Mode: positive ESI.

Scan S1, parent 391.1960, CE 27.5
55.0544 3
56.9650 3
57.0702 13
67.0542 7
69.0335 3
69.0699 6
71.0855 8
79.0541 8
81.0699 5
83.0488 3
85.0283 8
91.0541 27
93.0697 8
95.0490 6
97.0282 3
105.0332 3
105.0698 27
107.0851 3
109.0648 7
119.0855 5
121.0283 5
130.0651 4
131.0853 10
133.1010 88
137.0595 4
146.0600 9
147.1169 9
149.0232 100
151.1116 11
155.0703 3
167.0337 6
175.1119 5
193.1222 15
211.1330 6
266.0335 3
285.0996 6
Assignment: Likely formula C18H30O9 ([M+H]+, ion C18H31O9+).
Assigned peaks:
211.1330 = C12H19O3+
193.1222 = C12H17O2+
175.1119 = C12H15O+
167.0337 = C8H7O4+
151.1116 = C10H15O+
149.0232 = C8H5O3+
147.1169 = C11H15+
133.1010 = C10H13+
131.0853 = C10H11+
121.0283 = C7H5O2+
119.0855 = C9H11+
109.0648 = C7H9O+
105.0698 = C8H9+
95.0490 = C6H7O+
93.0697 = C7H9+
91.0541 = C7H7+
85.0283 = C4H5O2+
81.0699 = C6H9+
79.0541 = C6H7+
71.0855 = C5H11+
69.0699 = C5H9+
67.0542 = C5H7+
57.0702 = C4H9+

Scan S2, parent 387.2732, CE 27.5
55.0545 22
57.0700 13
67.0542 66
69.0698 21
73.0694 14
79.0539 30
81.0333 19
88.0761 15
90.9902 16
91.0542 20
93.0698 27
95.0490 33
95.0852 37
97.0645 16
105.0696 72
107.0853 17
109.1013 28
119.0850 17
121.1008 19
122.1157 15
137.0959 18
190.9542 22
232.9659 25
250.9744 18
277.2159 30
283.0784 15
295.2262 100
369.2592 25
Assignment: C21H39O6+ fits the precursor and fragments; [M+H]+ of C21H38O6. Structure not assigned.
Assigned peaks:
295.2262 = C18H31O3+ loss of C3H8O3
277.2159 = C18H29O2+
137.0959 = C9H13O+
121.1008 = C9H13+
119.0850 = C9H11+
109.1013 = C8H13+
107.0853 = C8H11+
105.0696 = C8H9+
97.0645 = C6H9O+
95.0852 = C7H11+
95.0490 = C6H7O+
93.0698 = C7H9+
91.0542 = C7H7+
81.0333 = C5H5O+
79.0539 = C6H7+
69.0698 = C5H9+
67.0542 = C5H7+
57.0700 = C4H9+
55.0545 = C4H7+

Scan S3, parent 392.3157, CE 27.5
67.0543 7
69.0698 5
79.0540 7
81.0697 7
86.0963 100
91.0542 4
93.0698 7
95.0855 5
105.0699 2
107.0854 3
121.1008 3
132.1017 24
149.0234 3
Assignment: Likely formula C24H41NO3 ([M+H]+, ion C24H42NO3+). Likely class: Carboxylic acids and derivatives.
Assigned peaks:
132.1017 = C6H14NO2+
95.0855 = C7H11+
93.0698 = C7H9+
86.0963 = C5H12N+
81.0697 = C6H9+
79.0540 = C6H7+
69.0698 = C5H9+
67.0543 = C5H7+

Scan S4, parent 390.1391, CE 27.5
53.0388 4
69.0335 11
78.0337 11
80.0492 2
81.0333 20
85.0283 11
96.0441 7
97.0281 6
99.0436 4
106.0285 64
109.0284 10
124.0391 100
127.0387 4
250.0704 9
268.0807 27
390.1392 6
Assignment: Composition C16H24NO10+; not identified further.
Assigned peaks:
390.1392 = C16H24NO10+ (precursor)
268.0807 = C12H14NO6+
127.0387 = C6H7O3+
124.0391 = C6H6NO2+
109.0284 = C6H5O2+
106.0285 = C6H4NO+
97.0281 = C5H5O2+
96.0441 = C5H6NO+
85.0283 = C4H5O2+
81.0333 = C5H5O+
78.0337 = C5H4N+
69.0335 = C4H5O+
53.0388 = C4H5+

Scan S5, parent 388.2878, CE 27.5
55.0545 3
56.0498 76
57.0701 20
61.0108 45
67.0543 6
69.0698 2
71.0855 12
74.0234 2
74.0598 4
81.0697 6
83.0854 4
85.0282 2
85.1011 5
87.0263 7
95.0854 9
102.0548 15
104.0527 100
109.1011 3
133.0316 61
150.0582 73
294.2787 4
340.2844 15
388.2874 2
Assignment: Level 2: Met-C16:0 | C21H41NO3S | [M+H]+ | CCCCCCCCCCCCCCCC(=O)NC(CCSC)C(=O)O Chain, branch and double-bond positions are not determined.
Assigned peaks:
388.2874 = C21H42NO3S+ (precursor)
340.2844 = C20H38NO3+ loss of CH4S
294.2787 = C19H36NO+ loss of C2H6O2S
150.0582 = C5H12NO2S+
133.0316 = C5H9O2S+
109.1011 = C8H13+
104.0527 = C4H10NS+
102.0548 = C4H8NO2+
95.0854 = C7H11+
87.0263 = C4H7S+
85.1011 = C6H13+
85.0282 = C4H5O2+
83.0854 = C6H11+
81.0697 = C6H9+
74.0598 = C3H8NO+
74.0234 = C2H4NO2+
71.0855 = C5H11+
69.0698 = C5H9+
67.0543 = C5H7+
61.0108 = C2H5S+
57.0701 = C4H9+
56.0498 = C3H6N+
55.0545 = C4H7+

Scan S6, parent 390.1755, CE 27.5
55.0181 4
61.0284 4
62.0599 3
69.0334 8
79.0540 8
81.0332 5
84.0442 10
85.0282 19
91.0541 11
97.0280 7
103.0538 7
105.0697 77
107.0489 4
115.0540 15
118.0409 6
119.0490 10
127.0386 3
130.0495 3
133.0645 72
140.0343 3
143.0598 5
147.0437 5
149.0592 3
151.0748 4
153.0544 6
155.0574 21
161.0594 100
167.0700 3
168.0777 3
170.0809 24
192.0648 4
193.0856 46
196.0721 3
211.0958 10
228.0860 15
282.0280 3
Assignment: Composition C17H28NO9+; not identified further.
Assigned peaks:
228.0860 = C10H14NO5+
211.0958 = C11H15O4+
193.0856 = C11H13O3+
170.0809 = C8H12NO3+
161.0594 = C10H9O2+
155.0574 = C7H9NO3+•
153.0544 = C8H9O3+
147.0437 = C9H7O2+
133.0645 = C9H9O+
119.0490 = C8H7O+
115.0540 = C9H7+
105.0697 = C8H9+
103.0538 = C8H7+
97.0280 = C5H5O2+
91.0541 = C7H7+
85.0282 = C4H5O2+
81.0332 = C5H5O+
79.0540 = C6H7+
69.0334 = C4H5O+
55.0181 = C3H3O+

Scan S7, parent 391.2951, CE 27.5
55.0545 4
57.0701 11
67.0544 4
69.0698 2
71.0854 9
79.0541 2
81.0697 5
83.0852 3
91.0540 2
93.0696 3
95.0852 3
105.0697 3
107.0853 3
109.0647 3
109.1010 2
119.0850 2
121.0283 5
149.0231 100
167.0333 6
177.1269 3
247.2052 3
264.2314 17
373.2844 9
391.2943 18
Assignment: Composition C23H39N2O3+; not identified further.
Assigned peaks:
391.2943 = C23H39N2O3+ (precursor)
373.2844 = C23H37N2O2+ loss of H2O
264.2314 = C17H30NO+
149.0231 = C8H5O3+
121.0283 = C7H5O2+
81.0697 = C6H9+
71.0854 = C5H11+
57.0701 = C4H9+
55.0545 = C4H7+

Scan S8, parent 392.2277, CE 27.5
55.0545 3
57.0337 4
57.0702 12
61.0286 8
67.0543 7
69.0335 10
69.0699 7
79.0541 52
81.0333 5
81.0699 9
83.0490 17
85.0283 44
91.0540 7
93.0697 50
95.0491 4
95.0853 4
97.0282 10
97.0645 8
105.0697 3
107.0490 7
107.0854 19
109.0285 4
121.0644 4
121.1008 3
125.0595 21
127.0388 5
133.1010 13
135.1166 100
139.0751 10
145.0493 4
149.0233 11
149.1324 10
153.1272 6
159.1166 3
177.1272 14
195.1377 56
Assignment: C18H30O8, seen as [M+NH4]+. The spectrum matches 2-[2-[(Z)-pent-2-enyl]-3-[3,4,5-trihydroxy-6-(hydroxymethyl)oxan-2-yl]oxycyclopentyl]acetic acid, CCC=CCC1C(CC(=O)O)CCC1OC1OC(CO)C(O)C(O)C1O (MSI level 2). Isomers are not excluded. Class: Lipids and lipid-like molecules > Fatty Acyls.
Assigned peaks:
195.1377 = C12H19O2+
177.1272 = C12H17O+
159.1166 = C12H15+
153.1272 = C10H17O+
149.1324 = C11H17+
145.0493 = C6H9O4+
139.0751 = C8H11O2+
135.1166 = C10H15+
133.1010 = C10H13+
127.0388 = C6H7O3+
125.0595 = C7H9O2+
121.1008 = C9H13+
121.0644 = C8H9O+
109.0285 = C6H5O2+
107.0854 = C8H11+
107.0490 = C7H7O+
105.0697 = C8H9+
97.0645 = C6H9O+
97.0282 = C5H5O2+
95.0853 = C7H11+
93.0697 = C7H9+
91.0540 = C7H7+
85.0283 = C4H5O2+
83.0490 = C5H7O+
81.0699 = C6H9+
81.0333 = C5H5O+
79.0541 = C6H7+
69.0699 = C5H9+
69.0335 = C4H5O+
67.0543 = C5H7+
61.0286 = C2H5O2+
57.0702 = C4H9+
57.0337 = C3H5O+

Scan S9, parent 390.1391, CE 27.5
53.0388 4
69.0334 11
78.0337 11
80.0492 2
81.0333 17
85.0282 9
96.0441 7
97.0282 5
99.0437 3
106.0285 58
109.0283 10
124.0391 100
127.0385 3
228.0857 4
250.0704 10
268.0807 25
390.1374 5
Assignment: Composition C16H24NO10+; not identified further.
Assigned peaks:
390.1374 = C16H24NO10+ (precursor)
268.0807 = C12H14NO6+
228.0857 = C10H14NO5+
124.0391 = C6H6NO2+
109.0283 = C6H5O2+
106.0285 = C6H4NO+
97.0282 = C5H5O2+
96.0441 = C5H6NO+
85.0282 = C4H5O2+
81.0333 = C5H5O+
78.0337 = C5H4N+
69.0334 = C4H5O+

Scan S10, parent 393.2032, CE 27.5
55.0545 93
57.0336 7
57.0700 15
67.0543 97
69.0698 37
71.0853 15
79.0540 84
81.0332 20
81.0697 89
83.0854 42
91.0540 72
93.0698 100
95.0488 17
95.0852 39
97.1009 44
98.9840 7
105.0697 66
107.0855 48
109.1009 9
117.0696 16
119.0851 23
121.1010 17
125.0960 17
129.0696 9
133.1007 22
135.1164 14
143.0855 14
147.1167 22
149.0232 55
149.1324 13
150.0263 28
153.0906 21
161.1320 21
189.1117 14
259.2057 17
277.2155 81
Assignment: Level 4: C20H34O5 | [M+K]+.
Assigned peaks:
277.2155 = C18H29O2+
259.2057 = C18H27O+
189.1117 = C9H17O4+
161.1320 = C12H17+
153.0906 = C9H13O2+
149.1324 = C11H17+
149.0232 = C8H5O3+
147.1167 = C11H15+
143.0855 = C11H11+
135.1164 = C10H15+
133.1007 = C10H13+
129.0696 = C10H9+
125.0960 = C8H13O+
121.1010 = C9H13+
119.0851 = C9H11+
117.0696 = C9H9+
109.1009 = C8H13+
107.0855 = C8H11+
105.0697 = C8H9+
98.9840 = C2H4KO2+
97.1009 = C7H13+
95.0852 = C7H11+
95.0488 = C6H7O+
93.0698 = C7H9+
91.0540 = C7H7+
83.0854 = C6H11+
81.0697 = C6H9+
81.0332 = C5H5O+
79.0540 = C6H7+
71.0853 = C5H11+
69.0698 = C5H9+
67.0543 = C5H7+
57.0700 = C4H9+
57.0336 = C3H5O+
55.0545 = C4H7+

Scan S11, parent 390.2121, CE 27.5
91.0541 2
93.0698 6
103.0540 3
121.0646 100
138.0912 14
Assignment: Formula only (level 4): C18H28O8, [M+NH4]+.
Assigned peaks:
121.0646 = C8H9O+
93.0698 = C7H9+

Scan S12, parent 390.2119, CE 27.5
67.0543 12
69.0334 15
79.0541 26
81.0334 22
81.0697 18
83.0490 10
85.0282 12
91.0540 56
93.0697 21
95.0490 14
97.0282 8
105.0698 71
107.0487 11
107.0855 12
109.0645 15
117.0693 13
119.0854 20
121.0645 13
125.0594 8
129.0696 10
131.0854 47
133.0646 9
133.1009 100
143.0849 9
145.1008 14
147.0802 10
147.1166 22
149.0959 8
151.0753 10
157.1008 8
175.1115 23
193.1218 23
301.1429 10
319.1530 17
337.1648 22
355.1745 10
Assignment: Likely formula C18H28O8 ([M+NH4]+, ion C18H32NO8+).
Assigned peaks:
355.1745 = C18H27O7+ loss of H2O + NH3
337.1648 = C18H25O6+ loss of 2 H2O + NH3
319.1530 = C18H23O5+ loss of H9NO3
301.1429 = C18H21O4+ loss of H11NO4
193.1218 = C12H17O2+
175.1115 = C12H15O+
157.1008 = C12H13+
151.0753 = C9H11O2+
149.0959 = C10H13O+
147.1166 = C11H15+
147.0802 = C10H11O+
145.1008 = C11H13+
143.0849 = C11H11+
133.1009 = C10H13+
133.0646 = C9H9O+
131.0854 = C10H11+
129.0696 = C10H9+
125.0594 = C7H9O2+
121.0645 = C8H9O+
119.0854 = C9H11+
117.0693 = C9H9+
109.0645 = C7H9O+
107.0855 = C8H11+
107.0487 = C7H7O+
105.0698 = C8H9+
97.0282 = C5H5O2+
95.0490 = C6H7O+
93.0697 = C7H9+
91.0540 = C7H7+
85.0282 = C4H5O2+
83.0490 = C5H7O+
81.0697 = C6H9+
81.0334 = C5H5O+
79.0541 = C6H7+
69.0334 = C4H5O+
67.0543 = C5H7+

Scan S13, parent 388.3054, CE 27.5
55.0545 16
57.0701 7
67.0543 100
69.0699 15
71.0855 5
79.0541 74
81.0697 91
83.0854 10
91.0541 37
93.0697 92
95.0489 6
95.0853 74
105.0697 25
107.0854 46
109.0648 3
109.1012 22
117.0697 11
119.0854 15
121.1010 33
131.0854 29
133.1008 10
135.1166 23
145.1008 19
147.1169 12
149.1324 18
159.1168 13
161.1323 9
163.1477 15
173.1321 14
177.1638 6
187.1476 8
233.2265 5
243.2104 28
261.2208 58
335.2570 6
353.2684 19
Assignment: Composition C21H42NO5+; not identified further.
Assigned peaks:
353.2684 = C21H37O4+ loss of H2O + NH3
335.2570 = C21H35O3+ loss of 2 H2O + NH3
261.2208 = C18H29O+
243.2104 = C18H27+
187.1476 = C14H19+
177.1638 = C13H21+
173.1321 = C13H17+
163.1477 = C12H19+
161.1323 = C12H17+
159.1168 = C12H15+
149.1324 = C11H17+
147.1169 = C11H15+
145.1008 = C11H13+
135.1166 = C10H15+
133.1008 = C10H13+
131.0854 = C10H11+
121.1010 = C9H13+
119.0854 = C9H11+
117.0697 = C9H9+
109.1012 = C8H13+
107.0854 = C8H11+
105.0697 = C8H9+
95.0853 = C7H11+
95.0489 = C6H7O+
93.0697 = C7H9+
91.0541 = C7H7+
83.0854 = C6H11+
81.0697 = C6H9+
79.0541 = C6H7+
71.0855 = C5H11+
69.0699 = C5H9+
67.0543 = C5H7+
57.0701 = C4H9+
55.0545 = C4H7+

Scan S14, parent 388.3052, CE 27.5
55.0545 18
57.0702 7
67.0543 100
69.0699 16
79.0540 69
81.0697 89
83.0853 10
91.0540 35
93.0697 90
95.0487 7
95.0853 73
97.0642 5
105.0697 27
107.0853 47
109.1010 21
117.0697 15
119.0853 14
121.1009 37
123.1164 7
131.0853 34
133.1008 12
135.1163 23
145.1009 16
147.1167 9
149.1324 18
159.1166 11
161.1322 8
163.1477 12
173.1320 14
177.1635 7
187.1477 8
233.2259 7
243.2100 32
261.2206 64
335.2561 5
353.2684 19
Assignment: Composition C21H42NO5+; not identified further.
Assigned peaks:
353.2684 = C21H37O4+ loss of H2O + NH3
261.2206 = C18H29O+
243.2100 = C18H27+
187.1477 = C14H19+
177.1635 = C13H21+
173.1320 = C13H17+
163.1477 = C12H19+
161.1322 = C12H17+
159.1166 = C12H15+
149.1324 = C11H17+
147.1167 = C11H15+
145.1009 = C11H13+
135.1163 = C10H15+
133.1008 = C10H13+
131.0853 = C10H11+
123.1164 = C9H15+
121.1009 = C9H13+
119.0853 = C9H11+
117.0697 = C9H9+
109.1010 = C8H13+
107.0853 = C8H11+
105.0697 = C8H9+
97.0642 = C6H9O+
95.0853 = C7H11+
95.0487 = C6H7O+
93.0697 = C7H9+
91.0540 = C7H7+
83.0853 = C6H11+
81.0697 = C6H9+
79.0540 = C6H7+
69.0699 = C5H9+
67.0543 = C5H7+
57.0702 = C4H9+
55.0545 = C4H7+

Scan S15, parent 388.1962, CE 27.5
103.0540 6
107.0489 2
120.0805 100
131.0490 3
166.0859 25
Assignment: Level 4: C18H30NO8+.
Assigned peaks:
166.0859 = C9H12NO2+
103.0540 = C8H7+

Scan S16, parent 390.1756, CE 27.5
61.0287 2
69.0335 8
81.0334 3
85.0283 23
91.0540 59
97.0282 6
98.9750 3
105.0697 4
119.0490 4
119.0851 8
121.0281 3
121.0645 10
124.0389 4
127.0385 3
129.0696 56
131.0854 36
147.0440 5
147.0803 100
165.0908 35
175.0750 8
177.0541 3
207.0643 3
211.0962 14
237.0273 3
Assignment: Likely formula C17H24O9 ([M+NH4]+, ion C17H28NO9+).
Assigned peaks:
211.0962 = C11H15O4+
175.0750 = C11H11O2+
165.0908 = C10H13O2+
147.0803 = C10H11O+
147.0440 = C9H7O2+
131.0854 = C10H11+
129.0696 = C10H9+
121.0645 = C8H9O+
119.0851 = C9H11+
97.0282 = C5H5O2+
91.0540 = C7H7+
85.0283 = C4H5O2+
69.0335 = C4H5O+

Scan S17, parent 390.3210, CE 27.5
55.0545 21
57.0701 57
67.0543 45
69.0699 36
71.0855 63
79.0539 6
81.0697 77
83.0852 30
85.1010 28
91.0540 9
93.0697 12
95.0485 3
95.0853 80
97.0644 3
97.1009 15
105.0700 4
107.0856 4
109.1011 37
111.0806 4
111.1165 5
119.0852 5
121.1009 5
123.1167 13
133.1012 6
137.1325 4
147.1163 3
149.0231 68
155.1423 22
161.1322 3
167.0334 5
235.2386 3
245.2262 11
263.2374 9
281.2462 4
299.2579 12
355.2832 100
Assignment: Likely formula C21H40O5 ([M+NH4]+, ion C21H44NO5+).
Assigned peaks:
355.2832 = C21H39O4+ loss of H2O + NH3
299.2579 = C18H35O3+ loss of C3H9NO2
281.2462 = C18H33O2+
263.2374 = C18H31O+
245.2262 = C18H29+
155.1423 = C10H19O+
133.1012 = C10H13+
123.1167 = C9H15+
121.1009 = C9H13+
119.0852 = C9H11+
111.1165 = C8H15+
109.1011 = C8H13+
105.0700 = C8H9+
97.1009 = C7H13+
95.0853 = C7H11+
93.0697 = C7H9+
91.0540 = C7H7+
85.1010 = C6H13+
83.0852 = C6H11+
81.0697 = C6H9+
79.0539 = C6H7+
71.0855 = C5H11+
69.0699 = C5H9+
67.0543 = C5H7+
57.0701 = C4H9+
55.0545 = C4H7+

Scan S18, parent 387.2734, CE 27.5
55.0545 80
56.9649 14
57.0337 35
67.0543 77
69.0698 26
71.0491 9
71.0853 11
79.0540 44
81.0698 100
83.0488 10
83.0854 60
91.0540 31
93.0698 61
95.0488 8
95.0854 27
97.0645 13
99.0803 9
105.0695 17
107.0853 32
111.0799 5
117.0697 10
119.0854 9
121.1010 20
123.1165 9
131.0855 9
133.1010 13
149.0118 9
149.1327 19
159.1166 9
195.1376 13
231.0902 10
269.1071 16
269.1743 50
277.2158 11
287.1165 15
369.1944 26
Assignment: Likely formula C21H38O6 ([M+H]+, ion C21H39O6+).
Assigned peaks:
277.2158 = C18H29O2+
269.1743 = C15H25O4+
195.1376 = C12H19O2+
159.1166 = C12H15+
149.1327 = C11H17+
133.1010 = C10H13+
131.0855 = C10H11+
123.1165 = C9H15+
121.1010 = C9H13+
119.0854 = C9H11+
117.0697 = C9H9+
111.0799 = C7H11O+
107.0853 = C8H11+
105.0695 = C8H9+
99.0803 = C6H11O+
97.0645 = C6H9O+
95.0854 = C7H11+
95.0488 = C6H7O+
93.0698 = C7H9+
91.0540 = C7H7+
83.0854 = C6H11+
83.0488 = C5H7O+
81.0698 = C6H9+
79.0540 = C6H7+
71.0853 = C5H11+
71.0491 = C4H7O+
69.0698 = C5H9+
67.0543 = C5H7+
57.0337 = C3H5O+
55.0545 = C4H7+

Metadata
Organism listed for the study: Zea mays
Acquired on: Q Exactive
Project: Reference metabolome of Zea mays, several tissues, redundant spectra removed
